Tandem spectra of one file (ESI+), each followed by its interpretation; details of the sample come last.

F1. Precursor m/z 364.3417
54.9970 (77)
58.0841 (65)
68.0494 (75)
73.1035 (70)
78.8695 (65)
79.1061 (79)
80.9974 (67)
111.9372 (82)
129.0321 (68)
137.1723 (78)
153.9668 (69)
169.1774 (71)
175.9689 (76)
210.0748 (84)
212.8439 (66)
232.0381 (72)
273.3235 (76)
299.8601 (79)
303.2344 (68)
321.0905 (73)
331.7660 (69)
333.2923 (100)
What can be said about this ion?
No annotation. Retention time: 1.5 min. Collision energy 50.

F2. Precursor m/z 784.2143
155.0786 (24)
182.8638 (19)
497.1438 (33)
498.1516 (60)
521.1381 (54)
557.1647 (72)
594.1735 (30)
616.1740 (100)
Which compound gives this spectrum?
Unknown. Retention time: 1.5 min. Collision energy 50.

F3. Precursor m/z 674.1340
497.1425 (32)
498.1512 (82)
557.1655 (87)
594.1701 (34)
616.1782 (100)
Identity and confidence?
Not annotated. Retention time: 1.5 min. Collision energy 50.

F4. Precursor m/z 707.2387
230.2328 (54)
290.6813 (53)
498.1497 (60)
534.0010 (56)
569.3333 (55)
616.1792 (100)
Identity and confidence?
No confident match or formula. Retention time: 1.5 min. Collision energy 50.

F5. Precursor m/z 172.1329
55.0545 (49) <C4H7+ loss of C5H11NO2>
67.0541 (100) <C5H7+ loss of C4H11NO2>
109.1012 (97) <C8H13+ loss of CH5NO2>
142.9984 (39)
Best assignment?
Ion formula C9H18NO2+; adduct and structure open. Retention time: 1.5 min. Collision energy 50.

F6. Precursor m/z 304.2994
58.0651 (35) <C3H8N+>
91.0541 (100) <C7H7+>
212.2368 (22) <C14H30N+ loss of C7H8>
304.2996 (53) <C21H38N+ (precursor)>
Which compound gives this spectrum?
[M]+ of C21H38N: Benzododecinium, CCCCCCCCCCCC[N+](C)(C)Cc1ccccc1, or an isomer much like it. Class: Benzene and substituted derivatives. Retention time: 1.5 min. Collision energy 50.
Chance of each structure for C21H38N [M]+: Benzododecinium, CCCCCCCCCCCC[N+](C)(C)Cc1ccccc1 0.97; other 0.03

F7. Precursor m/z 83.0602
42.0338 (100) <C2H4N+ loss of C2H3N>
67.9930 (3)
83.0604 (11) <C4H7N2+ (precursor)>
Identity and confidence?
Ion formula C4H7N2+; adduct and structure open. Retention time: 1.5 min. Collision energy 50.

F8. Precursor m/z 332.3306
58.0650 (39) <C3H8N+>
91.0541 (100) <C7H7+>
240.2684 (25) <C16H34N+ loss of C7H8>
332.3309 (80) <C23H42N+ (precursor)>
Best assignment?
[M]+ of C23H42N: Benzyl-dimethyl-tetradecylammonium, CCCCCCCCCCCCCC[N+](C)(C)Cc1ccccc1, or an isomer much like it. Retention time: 1.6 min. Collision energy 50.
Chance of each structure for C23H42N [M]+: Benzyl-dimethyl-tetradecylammonium, CCCCCCCCCCCCCC[N+](C)(C)Cc1ccccc1 0.97; other 0.03

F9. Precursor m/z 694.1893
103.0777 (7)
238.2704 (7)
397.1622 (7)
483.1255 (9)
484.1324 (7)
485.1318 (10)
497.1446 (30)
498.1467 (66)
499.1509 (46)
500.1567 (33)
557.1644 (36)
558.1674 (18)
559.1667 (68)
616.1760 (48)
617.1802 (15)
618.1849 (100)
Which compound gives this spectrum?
Unknown. Retention time: 1.6 min. Collision energy 50.

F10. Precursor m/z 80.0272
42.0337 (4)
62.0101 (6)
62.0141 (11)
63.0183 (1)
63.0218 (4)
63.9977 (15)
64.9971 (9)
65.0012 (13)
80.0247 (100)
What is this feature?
Unknown. Retention time: 1.6 min. Collision energy 50.

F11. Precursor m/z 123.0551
51.9434 (1)
76.0943 (2)
80.0494 (19) <C5H6N+ loss of HNCO>
96.0441 (4) <C5H6NO+ loss of HCN>
123.0552 (100) <C6H7N2O+ (precursor)>
Annotation?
C6H7N2O+; most likely C6H6N2O as [M+H]+. No structure assigned. Retention time: 1.6 min. Collision energy 50.
Chance of each structure for C6H6N2O [M+H]+: Nicotinamide, NC(=O)c1cccnc1 0.49; Isonicotinamide, NC(=O)c1ccncc1 0.35; other 0.16

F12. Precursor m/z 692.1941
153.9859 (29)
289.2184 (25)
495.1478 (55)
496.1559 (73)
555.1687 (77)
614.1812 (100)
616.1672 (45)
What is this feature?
Unknown. Retention time: 1.6 min. Collision energy 50.

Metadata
Species: Homo sapiens (uninfected)
Mass spectrometer: Thermo Orbitrap Exploris 240
This injection: dose: 41 µM; time: 12 h; health: uninfected; material: red blood cells; chromatography: HILIC; Atlantis Premier BEH Z-HILIC (100 x 2.1mm, 1.7um)
Project: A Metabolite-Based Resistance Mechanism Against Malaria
